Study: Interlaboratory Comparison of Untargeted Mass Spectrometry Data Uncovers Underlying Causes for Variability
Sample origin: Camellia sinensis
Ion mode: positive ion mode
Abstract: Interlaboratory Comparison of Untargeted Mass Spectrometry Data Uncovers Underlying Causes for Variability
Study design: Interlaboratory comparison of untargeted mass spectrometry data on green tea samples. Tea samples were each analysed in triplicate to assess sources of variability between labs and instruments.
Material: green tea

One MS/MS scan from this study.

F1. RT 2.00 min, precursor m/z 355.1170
163.040/999 C9H7O3+
279.052/193
216.054/104
164.042/103
139.039/72 C7H7O3+
117.034/48 C8H5O+
317.056/44
Result: The ion is C20H19O6+.
Structure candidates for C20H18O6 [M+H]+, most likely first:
COc1cc(C=CC(=O)CC(=O)C=Cc2ccc(O)c(O)c2)ccc1O 24%
other 76%
